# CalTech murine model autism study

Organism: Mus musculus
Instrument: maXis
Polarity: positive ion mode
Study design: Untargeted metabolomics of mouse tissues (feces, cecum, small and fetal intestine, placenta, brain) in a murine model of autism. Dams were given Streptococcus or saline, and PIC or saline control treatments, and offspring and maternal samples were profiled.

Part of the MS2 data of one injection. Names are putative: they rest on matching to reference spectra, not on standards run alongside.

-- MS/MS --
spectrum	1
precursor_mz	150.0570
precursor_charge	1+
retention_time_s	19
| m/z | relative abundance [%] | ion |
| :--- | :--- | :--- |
| 150.0567 | 100.00 | C5H12NO2S+ (precursor) |
| 104.0520 | 44.36 | C4H10NS+ |
| 133.0304 | 40.04 | C5H9O2S+ |
| 102.0540 | 6.11 | C4H8NO2+ |
| 85.0448 | 2.16 |  |
| 103.0548 | 2.08 |  |
| 105.0550 | 1.27 |  |
| 104.0297 | 1.20 |  |
| 84.0436 | 1.09 |  |
| 134.0341 | 1.09 |  |
| 132.0547 | 1.07 |  |
| 120.0004 | 0.94 |  |
Annotation: [M+H]+ of C5H11NO2S: Methionine, CSCCC(N)C(=O)O. Likely class: Carboxylic acids and derivatives.
Candidates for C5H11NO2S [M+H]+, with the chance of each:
0.91 Methionine, CSCCC(N)C(=O)O
0.09 none of these

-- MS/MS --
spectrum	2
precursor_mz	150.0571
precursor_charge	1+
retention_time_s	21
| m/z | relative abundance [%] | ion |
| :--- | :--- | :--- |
| 150.0575 | 100.00 | C5H12NO2S+ (precursor) |
| 133.0303 | 50.44 | C5H9O2S+ |
| 104.0516 | 45.26 | C4H10NS+ |
| 102.0537 | 10.61 | C4H8NO2+ |
| 105.0541 | 2.93 |  |
| 84.0428 | 1.91 |  |
| 104.0258 | 1.57 |  |
| 134.0325 | 1.13 |  |
| 132.0392 | 1.02 |  |
Annotation: [M+H]+ of C5H11NO2S: Methionine, CSCCC(N)C(=O)O. Likely class: Carboxylic acids and derivatives.
Candidates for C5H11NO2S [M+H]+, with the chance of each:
0.91 Methionine, CSCCC(N)C(=O)O
0.09 none of these

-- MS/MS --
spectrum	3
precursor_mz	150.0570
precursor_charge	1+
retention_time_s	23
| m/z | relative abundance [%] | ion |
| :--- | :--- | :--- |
| 150.0566 | 100.00 | C5H12NO2S+ (precursor) |
| 104.0512 | 40.72 | C4H10NS+ |
| 133.0304 | 39.36 | C5H9O2S+ |
| 102.0549 | 9.19 | C4H8NO2+ |
| 84.0428 | 2.19 | C4H6NO+ |
| 134.0363 | 1.59 |  |
| 87.0201 | 1.21 |  |
| 77.0193 | 1.06 |  |
| 102.0314 | 1.06 |  |
| 103.0408 | 0.95 |  |
Annotation: [M+H]+ of C5H11NO2S: Methionine, CSCCC(N)C(=O)O.
Candidates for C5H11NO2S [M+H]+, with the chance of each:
0.91 Methionine, CSCCC(N)C(=O)O
0.09 none of these

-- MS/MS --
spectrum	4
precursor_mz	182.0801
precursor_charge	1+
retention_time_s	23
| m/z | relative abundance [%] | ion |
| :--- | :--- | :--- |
| 182.0797 | 100.00 | C9H12NO3+ (precursor) |
| 165.0537 | 82.62 | C9H9O3+ |
| 136.0742 | 81.05 | C8H10NO+ |
| 123.0428 | 17.05 | C7H7O2+ |
| 119.0488 | 10.69 | C8H7O+ |
| 147.0431 | 8.35 | C9H7O2+ |
| 137.0770 | 5.95 |  |
| 166.0555 | 5.20 |  |
| 91.0379 | 3.26 |  |
| 91.0529 | 3.15 | C7H7+ |
Annotation: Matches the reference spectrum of Tyrosine. Formula C9H11NO3, ion [M+H]+, structure NC(Cc1ccc(O)cc1)C(=O)O. Isomers are not excluded. Compound class: Organic acids and derivatives > Carboxylic acids and derivatives.

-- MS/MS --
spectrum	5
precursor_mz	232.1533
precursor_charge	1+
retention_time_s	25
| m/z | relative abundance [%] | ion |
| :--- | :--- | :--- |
| 232.1532 | 100.00 | C11H22NO4+ (precursor) |
| 85.0274 | 21.95 | C4H5O2+ |
| 173.0814 | 8.63 |  |
| 136.0603 | 2.91 | C4H10NO4+ |
| 174.0776 | 2.81 |  |
| 215.0963 | 2.70 |  |
| 118.0882 | 2.08 |  |
| 144.1024 | 2.08 | C7H14NO2+ |
| 167.8962 | 2.03 |  |
| 206.9857 | 1.98 |  |
| 86.0936 | 1.87 |  |
| 173.0283 | 1.77 |  |
| 128.0324 | 1.72 |  |
| 196.9765 | 1.72 |  |
Annotation: Fragments are those of a acylcarnitine. Mass fits CAR 4:0, C11H21NO4, as [M+H]+. The spectrum gives chain length, not branching or attachment site.

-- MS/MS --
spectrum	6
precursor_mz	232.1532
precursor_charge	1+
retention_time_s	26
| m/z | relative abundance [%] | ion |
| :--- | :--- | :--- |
| 232.1537 | 100.00 | C11H22NO4+ (precursor) |
| 85.0274 | 16.24 | C4H5O2+ |
| 173.0808 | 6.35 | C8H13O4+ |
| 132.1018 | 3.83 | C6H14NO2+ |
| 144.1006 | 3.66 | C7H14NO2+ |
| 190.9617 | 1.71 |  |
| 174.9707 | 1.42 |  |
| 177.0455 | 1.38 |  |
| 101.1266 | 1.30 |  |
| 196.0404 | 1.30 |  |
| 214.9628 | 1.30 |  |
| 127.0818 | 1.18 |  |
| 190.9872 | 1.14 |  |
| 150.9808 | 1.10 |  |
Annotation: Level 3: CAR 4:0 | C11H21NO4 | [M+H]+.

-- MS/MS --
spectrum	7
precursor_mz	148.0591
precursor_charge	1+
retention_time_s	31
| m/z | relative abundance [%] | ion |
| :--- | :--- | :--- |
| 130.0485 | 100.00 | C5H8NO3+ |
| 148.0601 | 77.49 | C5H10NO4+ (precursor) |
| 84.0428 | 34.81 | C4H6NO+ |
| 102.0536 | 18.26 | C4H8NO2+ |
| 119.0554 | 15.28 |  |
| 130.0836 | 15.28 |  |
| 131.0520 | 8.92 |  |
| 84.0807 | 7.64 |  |
| 106.0462 | 6.37 |  |
| 107.0452 | 6.37 |  |
| 95.0499 | 5.31 |  |
| 130.9625 | 5.31 |  |
| 131.0919 | 5.10 |  |
| 101.0214 | 4.67 | C4H5O3+ |
Annotation: Composition C5H10NO4+; not identified further. Likely class: Carboxylic acids and derivatives.

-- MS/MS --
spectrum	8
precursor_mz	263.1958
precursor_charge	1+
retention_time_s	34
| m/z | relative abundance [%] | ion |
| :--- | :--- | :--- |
| 132.1005 | 100.00 | C6H14NO2+ |
| 86.0952 | 19.06 | C5H12N+ |
| 85.0270 | 8.22 | C4H5O2+ |
| 174.9871 | 6.82 |  |
| 133.1027 | 5.98 |  |
| 221.0411 | 4.08 |  |
| 156.9799 | 3.74 |  |
| 204.9797 | 3.63 |  |
| 248.0247 | 2.79 |  |
| 172.9547 | 2.51 |  |
| 177.0057 | 2.29 |  |
Annotation: Composition C12H27N2O4+; not identified further.

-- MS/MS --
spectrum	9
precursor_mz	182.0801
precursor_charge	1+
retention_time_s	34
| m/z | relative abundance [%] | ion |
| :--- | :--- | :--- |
| 136.0744 | 100.00 | C8H10NO+ |
| 182.0802 | 97.41 | C9H12NO3+ (precursor) |
| 165.0538 | 82.57 | C9H9O3+ |
| 123.0424 | 24.58 | C7H7O2+ |
| 119.0478 | 14.34 | C8H7O+ |
| 147.0431 | 14.34 | C9H7O2+ |
| 137.0777 | 7.81 |  |
| 166.0565 | 6.31 |  |
| 91.0537 | 2.68 |  |
| 124.0467 | 2.02 |  |
Annotation: [M+H]+ of Tyrosine (C9H11NO3); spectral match. C(N)(Cc1ccc(O)cc1)C(=O)O

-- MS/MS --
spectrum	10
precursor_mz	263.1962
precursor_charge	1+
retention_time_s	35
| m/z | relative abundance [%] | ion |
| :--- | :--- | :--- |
| 132.1009 | 100.00 | C6H14NO2+ |
| 133.1041 | 10.19 |  |
| 86.0943 | 8.04 | C5H12N+ |
| 85.0281 | 3.78 |  |
| 156.9803 | 3.01 |  |
| 84.0433 | 2.92 |  |
| 158.9716 | 2.54 |  |
| 116.9899 | 2.34 |  |
| 204.9752 | 2.30 |  |
| 203.0208 | 2.20 |  |
| 221.0291 | 2.06 |  |
Annotation: Composition C12H27N2O4+; not identified further.

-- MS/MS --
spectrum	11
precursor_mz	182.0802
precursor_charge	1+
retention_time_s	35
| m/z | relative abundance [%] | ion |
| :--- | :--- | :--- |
| 182.0801 | 100.00 | C9H12NO3+ (precursor) |
| 165.0533 | 79.74 | C9H9O3+ |
| 136.0746 | 77.69 | C8H10NO+ |
| 123.0430 | 19.06 | C7H7O2+ |
| 119.0479 | 8.12 | C8H7O+ |
| 147.0423 | 7.82 | C9H7O2+ |
| 137.0776 | 7.32 |  |
| 166.0563 | 5.06 |  |
| 124.0462 | 1.77 |  |
Annotation: Putatively Tyrosine (C9H11NO3, [M+H]+): O=C(O)C(N)Cc1ccc(O)cc1. (Organic acids and derivatives / Carboxylic acids and derivatives)

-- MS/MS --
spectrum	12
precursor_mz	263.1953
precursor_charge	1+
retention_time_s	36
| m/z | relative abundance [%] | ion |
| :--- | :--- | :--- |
| 132.1011 | 100.00 | C6H14NO2+ |
| 86.0954 | 12.55 | C5H12N+ |
| 85.0266 | 8.99 | C4H5O2+ |
| 133.1050 | 7.64 |  |
| 145.0473 | 3.11 |  |
| 134.1059 | 2.59 |  |
| 132.0645 | 2.39 |  |
| 142.9971 | 2.26 |  |
| 221.0299 | 2.26 |  |
| 98.9710 | 2.20 |  |
| 109.0203 | 2.13 |  |
| 207.7605 | 2.13 |  |
| 252.0835 | 2.13 |  |
| 216.0372 | 2.07 |  |
Annotation: Composition C12H27N2O4+; not identified further. Likely class: Carboxylic acids and derivatives.

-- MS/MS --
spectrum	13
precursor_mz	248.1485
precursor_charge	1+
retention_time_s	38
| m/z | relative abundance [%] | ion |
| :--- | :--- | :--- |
| 248.1477 | 100.00 | C11H22NO5+ (precursor) |
| 85.0279 | 21.23 | C4H5O2+ |
| 189.0767 | 5.60 |  |
| 207.0145 | 3.22 |  |
| 103.0358 | 2.84 |  |
| 145.0477 | 2.14 | C6H9O4+ |
| 118.0844 | 2.11 | C5H12NO2+ |
| 144.1010 | 2.11 | C7H14NO2+ |
| 228.0733 | 1.97 |  |
| 189.0059 | 1.87 |  |
| 146.0262 | 1.49 |  |
| 128.9844 | 1.45 |  |
| 204.9717 | 1.35 |  |
| 225.0220 | 1.25 |  |
Annotation: acylcarnitine; CAR 4:0;O; C11H21NO5; [M+H]+.

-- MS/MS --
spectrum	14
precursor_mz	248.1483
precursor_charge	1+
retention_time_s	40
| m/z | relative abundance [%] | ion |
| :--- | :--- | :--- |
| 248.1483 | 100.00 | C11H22NO5+ (precursor) |
| 85.0274 | 18.36 | C4H5O2+ |
| 189.0772 | 8.54 |  |
| 189.0090 | 6.37 |  |
| 207.0144 | 6.25 |  |
| 161.0082 | 6.05 |  |
| 98.9759 | 3.76 |  |
| 144.1025 | 3.25 |  |
| 126.0556 | 2.49 |  |
| 171.0611 | 2.49 |  |
| 190.0809 | 2.42 |  |
| 229.0123 | 2.17 |  |
| 202.9530 | 2.04 |  |
| 139.9980 | 1.98 |  |
Annotation: Lipid: CAR 4:0;O (C11H21NO5, [M+H]+). The places of the oxygens and of any double bond are not determined.

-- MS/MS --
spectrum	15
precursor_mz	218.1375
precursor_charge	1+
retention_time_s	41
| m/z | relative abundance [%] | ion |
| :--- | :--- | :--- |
| 218.1375 | 100.00 | C10H20NO4+ (precursor) |
| 85.0278 | 25.34 | C4H5O2+ |
| 159.0629 | 12.70 | C7H11O4+ |
| 98.9740 | 6.79 |  |
| 158.9952 | 5.81 |  |
| 177.0135 | 4.17 |  |
| 142.9564 | 2.67 |  |
| 191.0228 | 2.42 |  |
| 200.0902 | 2.06 |  |
| 124.0143 | 1.64 |  |
| 134.9587 | 1.64 |  |
| 160.0696 | 1.64 |  |
| 201.1142 | 1.64 |  |
| 132.0473 | 1.59 |  |
Annotation: Composition C10H20NO4+; not identified further.

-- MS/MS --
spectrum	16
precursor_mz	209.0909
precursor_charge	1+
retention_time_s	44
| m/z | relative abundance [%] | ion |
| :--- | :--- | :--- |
| 209.0903 | 100.00 | C10H13N2O3+ (precursor) |
| 192.0656 | 87.89 | C10H10NO3+ |
| 94.0640 | 36.01 | C6H8N+ |
| 146.0589 | 35.42 | C9H8NO+ |
| 136.0739 | 25.44 | C8H10NO+ |
| 174.0543 | 20.74 | C10H8NO2+ |
| 193.0665 | 14.48 |  |
| 118.0650 | 13.89 | C8H8N+ |
| 150.0564 | 13.31 |  |
| 132.0456 | 10.96 |  |
| 175.0595 | 10.57 |  |
| 88.0369 | 9.20 |  |
| 120.0422 | 8.03 | C7H6NO+ |
| 121.0453 | 8.03 |  |
Annotation: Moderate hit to Kynurenine, Nc1ccccc1C(=O)CC(N)C(=O)O; C10H12N2O3 as [M+H]+. The formula is firmer than the structure.

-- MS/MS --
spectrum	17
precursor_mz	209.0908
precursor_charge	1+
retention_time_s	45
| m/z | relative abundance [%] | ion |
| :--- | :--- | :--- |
| 192.0652 | 100.00 | C10H10NO3+ |
| 209.0915 | 63.82 | C10H13N2O3+ (precursor) |
| 174.0533 | 51.51 | C10H8NO2+ |
| 146.0582 | 43.24 | C9H8NO+ |
| 136.0736 | 38.18 | C8H10NO+ |
| 94.0643 | 25.85 | C6H8N+ |
| 120.0449 | 15.76 | C7H6NO+ |
| 132.0439 | 14.34 |  |
| 150.0553 | 13.33 | C8H8NO2+ |
| 118.0628 | 11.11 |  |
| 95.0681 | 8.08 |  |
| 162.0364 | 7.68 |  |
| 164.0863 | 7.48 |  |
| 116.0261 | 6.46 |  |
Annotation: Tentative: Kynurenine (C10H12N2O3, [M+H]+), Nc1ccccc1C(=O)CC(N)C(=O)O, or a close isomer. Compound class: Organic oxygen compounds > Organooxygen compounds.

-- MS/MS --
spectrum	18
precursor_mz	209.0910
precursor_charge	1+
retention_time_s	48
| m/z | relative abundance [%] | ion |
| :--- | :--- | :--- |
| 192.0651 | 100.00 | C10H10NO3+ |
| 209.0905 | 83.35 | C10H13N2O3+ (precursor) |
| 146.0594 | 66.85 | C9H8NO+ |
| 136.0754 | 43.19 | C8H10NO+ |
| 94.0640 | 30.10 | C6H8N+ |
| 120.0424 | 23.86 | C7H6NO+ |
| 174.0573 | 22.16 |  |
| 118.0645 | 15.15 | C8H8N+ |
| 164.0752 | 10.80 |  |
| 163.0865 | 10.61 | C9H11N2O+ |
| 132.0473 | 7.57 |  |
| 133.0436 | 6.06 |  |
| 81.0320 | 5.68 |  |
| 105.0465 | 5.68 |  |
Annotation: Tentative: Kynurenine (C10H12N2O3, [M+H]+), Nc1ccccc1C(=O)CC(N)C(=O)O, or a close isomer.

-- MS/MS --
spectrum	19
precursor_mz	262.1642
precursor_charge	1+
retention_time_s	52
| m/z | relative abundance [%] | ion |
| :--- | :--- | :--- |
| 262.1639 | 100.00 | C12H24NO5+ (precursor) |
| 145.0495 | 11.68 | C6H9O4+ |
| 85.0286 | 10.86 | C4H5O2+ |
| 98.9744 | 8.03 |  |
| 200.9895 | 4.75 |  |
| 86.0972 | 4.47 | C5H12N+ |
| 243.0425 | 3.83 |  |
| 215.0476 | 3.74 |  |
| 158.9704 | 3.56 |  |
| 174.0254 | 3.56 |  |
| 189.0046 | 2.92 |  |
| 176.9807 | 2.74 |  |
| 243.1355 | 2.74 |  |
| 120.0821 | 2.65 |  |
Annotation: Lipid: CAR 5:0;O (C12H23NO5, [M+H]+).

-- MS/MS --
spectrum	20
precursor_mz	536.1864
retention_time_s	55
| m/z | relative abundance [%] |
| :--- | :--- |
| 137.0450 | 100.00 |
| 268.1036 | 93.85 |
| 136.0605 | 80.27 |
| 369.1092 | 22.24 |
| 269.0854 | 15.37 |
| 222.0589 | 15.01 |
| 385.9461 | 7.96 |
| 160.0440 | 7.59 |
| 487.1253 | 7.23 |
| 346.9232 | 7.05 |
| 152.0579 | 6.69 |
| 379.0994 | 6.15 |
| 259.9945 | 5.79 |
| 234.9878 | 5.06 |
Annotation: Unassigned.
